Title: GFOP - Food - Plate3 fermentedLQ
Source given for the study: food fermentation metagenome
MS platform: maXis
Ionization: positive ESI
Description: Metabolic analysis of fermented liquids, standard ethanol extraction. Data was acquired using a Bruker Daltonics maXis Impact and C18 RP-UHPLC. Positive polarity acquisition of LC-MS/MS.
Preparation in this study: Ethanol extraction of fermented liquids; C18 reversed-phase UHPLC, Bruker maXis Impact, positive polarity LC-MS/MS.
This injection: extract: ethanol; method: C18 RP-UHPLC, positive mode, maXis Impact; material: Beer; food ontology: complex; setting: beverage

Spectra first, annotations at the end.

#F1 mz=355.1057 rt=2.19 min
> 30 %: 163.040 [C9H7O3+]
10–30 %: 135.045 [C8H7O2+]; 145.030 [C9H5O2+]
≤ 10 %: 164.044; 195.090
#F2 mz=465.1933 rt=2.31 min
> 30 %: 285.125 [C16H17N2O3+]; 303.137 [C16H19N2O4+]; 465.194 [precursor]
10–30 %: 86.097 [C5H12N+]; 195.095 [C13H11N2+]; 235.147 [C13H19N2O2+]; 286.126; 304.137
≤ 10 %: 110.070; 129.103 [C6H13N2O+]; 139.041 [C7H7O3+]; 147.042 [C4H7N2O4+]; 152.073 [C8H10NO2+]; 167.085 [C13H11+]; 177.057 [C10H9O3+]; 188.094 [C8H14NO4+]; 212.109 [C14H14NO+]; 240.104 [C15H14NO2+]; 355.122 [C20H19O6+]; 447.187; 462.215; 463.195
#F3 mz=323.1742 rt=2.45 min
> 30 %: 145.029 [C9H5O2+]; 177.056 [C10H9O3+]
10–30 %: 178.060
≤ 10 %: 117.035 [C8H5O+]; 146.033; 147.126 [C5H15N4O+]; 149.060 [C9H9O2+]; 323.174 [precursor]
#F4 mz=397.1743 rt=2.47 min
> 30 %: 103.040 [C4H7O3+]; 127.040 [C6H7O3+]; 145.050 [C6H9O4+]
10–30 %: 85.030 [C4H5O2+]; 99.045 [C5H7O2+]; 109.030 [C6H5O2+]; 128.044; 163.040 [C9H7O3+]; 177.057 [C10H9O3+]
≤ 10 %: 97.031; 163.062 [C6H11O5+]; 187.062 [C8H11O5+]; 199.097 [C10H15O4+]
#F5 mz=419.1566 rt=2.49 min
> 30 %: 419.156 [precursor]
10–30 %: 357.155 [C15H26NaO8+ (loss of CH2O3)]
≤ 10 %: 86.099; 127.037 [C4H8NaO3+]; 150.058; 155.048; 159.080; 171.112; 191.025; 196.067; 213.123; 275.111 [C10H20NaO7+]; 317.124; 329.089; 358.160; 359.135; 360.139; 401.141 [C16H26NaO10+ (loss of H2O)]
#F6 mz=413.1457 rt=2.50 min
> 30 %: 136.063 [C5H6N5+]; 162.043 [C6H4N5O+]; 281.102 [C10H13N6O4+]
10–30 %: 127.041; 137.066; 145.051
≤ 10 %: 85.030 [C4H5O2+]; 103.040; 163.044; 186.089; 282.105
#F7 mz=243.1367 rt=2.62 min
> 30 %: 84.046 [C4H6NO+]; 86.098 [C5H12N+]
10–30 %: 132.103 [C6H14NO2+]; 197.132
≤ 10 %: 122.061 [C7H8NO+]; 129.068 [C5H9N2O2+]
#F8 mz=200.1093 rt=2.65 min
> 30 %: 105.071 [C8H9+ (loss of C5H5NO)]
10–30 %: 103.055 [C8H7+ (loss of C5H7NO)]; 105.047
≤ 10 %: 79.056 [C6H7+]; 106.077; 200.108 [precursor]
#F9 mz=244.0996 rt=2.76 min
> 30 %: 96.045 [C5H6NO+]; 103.056 [C8H7+]; 107.050 [C7H7O+]
10–30 %: 79.056 [C6H7+]; 131.051 [C9H7O+]; 244.100 [precursor]
≤ 10 %: 95.050 [C6H7O+]; 104.060; 105.047; 108.052; 122.062 [C7H8NO+]
#F10 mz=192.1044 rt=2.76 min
> 30 %: 150.093 [C9H12NO+ (loss of C2H2O)]; 192.104 [precursor]
10–30 %: 107.074; 108.081 [C7H10N+ (loss of C4H4O2)]; 134.061 [C8H8NO+ (loss of C3H6O)]; 149.086
≤ 10 %: 106.067 [C7H8N+ (loss of C4H6O2)]; 120.083 [C8H10N+ (loss of C3H4O2)]; 130.069; 135.048; 135.066; 138.068; 148.077 [C9H10NO+ (loss of C2H4O)]; 149.049; 151.098; 164.070 [C9H10NO2+ (loss of C2H4)]; 174.095; 181.074; 190.086
#F11 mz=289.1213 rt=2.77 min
> 30 %: 98.098 [C6H12N+]; 170.099 [C12H12N+]; 216.106
10–30 %: 146.098 [C10H12N+]; 155.076; 156.082 [C11H10N+]; 168.081 [C12H10N+]; 171.100; 180.084; 192.104 [C11H14NO2+ (loss of C4H3NO2)]; 198.094 [C13H12NO+ (loss of C2H5NO3)]; 210.095; 226.088 [C14H12NO2+ (loss of CH5NO2)]; 272.096 [C15H14NO4+ (loss of NH3)]
≤ 10 %: 144.084; 170.067; 182.100; 188.073 [C11H10NO2+]; 214.084; 217.105; 225.104 [C14H13N2O+ (loss of CH2O2 + H2O)]; 289.123 [precursor]
#F12 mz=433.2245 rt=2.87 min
> 30 %: 286.155; 433.224 [precursor]
10–30 %: 112.088 [C5H10N3+]; 120.082 [C8H10N+]; 166.089; 181.099 [C9H13N2O2+]; 209.096; 251.116 [C11H15N4O3+]; 268.146 [C16H18N3O+]; 287.158; 305.165 [C15H21N4O3+]
≤ 10 %: 115.090; 116.073; 129.068 [C5H9N2O2+]; 129.103 [C6H13N2O+]; 140.085; 154.064; 227.107; 240.148 [C10H18N5O2+]; 269.131 [C16H17N2O2+]; 373.191 [C19H25N4O4+ (loss of CH4N2O)]; 431.199

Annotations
F1 (355.1057): [M+H]+ of Chlorogenic Acid (C16H18O9); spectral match. O=C(C=Cc1ccc(O)c(O)c1)OC1CC(O)(C(=O)O)CC(O)C1O Could also be Cryptochlorogenic acid (O=C(C=Cc1ccc(O)c(O)c1)OC1C(O)CC(O)(C(=O)O)CC1O).
F2 (465.1933): Ion C22H29N2O9+, likely [M+H]+ of C22H28N2O9; structure open.
F3 (323.1742): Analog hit: Feruloyl agmatine | COc1cc(C=CC(=O)NCCCCN=C(N)N)ccc1O | [M+H]+ | delta +15.9949 | +O. Likely C15H22N4O4, observed as [M+H]+. Likely change: an extra oxygen (hydroxylated or oxidized form). The formula is firmer than the structure.
F4 (397.1743): Ion C16H29O11+, likely [M+H]+ of C16H28O11; structure open. Likely class: Saccharolipids.
F5 (419.1566): Ion C16H28NaO11+, likely [M+Na]+ of C16H28O11; structure open. (p = 0.95).
Ranked candidates for C16H28O11 [M+Na]+: CC(O)C(C)OC1OC(COC(=O)CC(C)(O)CC(=O)O)C(O)C(O)C1O (in silico): 10% | none of these: 90%
F6 (413.1457): C15H20N6O8, [M+H]+: N6-Threonylcarbamoyladenosine or an isomer (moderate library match). n1cnc(NC(=O)NC(C(=O)O)C(C)O)c2ncn(C3OC(CO)C(O)C3O)c12
F7 (243.1367): Composition C11H19N2O4+; not identified further. Likely class: Carboxylic acids and derivatives. (p = 1.00)
F8 (200.1093): Composition C13H14NO+; not identified further.
F9 (244.0996): Composition C14H14NO3+; not identified further.
Ranked candidates for C14H14NO3 [M]+: 2-(3-hydroxypyridin-1-ium-1-yl)-3-phenylpropanoate, O=C(O)C(Cc1ccccc1)[n+]1cccc(O)c1: 30% | none of these: 70%
F10 (192.1044): Composition C11H14NO2+; not identified further. Likely class: Pyridines and derivatives. (p = 1.00)
F11 (289.1213): Ion C15H17N2O4+, likely [M+H]+ of C15H16N2O4; structure open. (p = 0.95).
Ranked candidates for C15H16N2O4 [M+H]+: O=C(O)CCC1NC(C(=O)O)Cc2c1[nH]c1ccccc21: 49% | O=C(O)CCC1(C(=O)O)NCCc2c1[nH]c1ccccc21: 9% | none of these: 42%
F12 (433.2245): Ion C20H29N6O5+, likely [M+H]+ of C20H28N6O5; structure open. Likely class: Polypeptides. (p = 0.96).
Ranked candidates: N=C(N)NCCCC(NC(=O)C1CCC(=O)N1)C(=O)NC(Cc1ccccc1)C(=O)O as [M+H]+ (in silico): 14% | Glu-Arg-Phe, NC(N)=NCCCC(NC(=O)C(N)CCC(=O)O)C(=O)NC(Cc1ccccc1)C(=O)O as [M+H-H2O]+: 4% | none of these: 82%
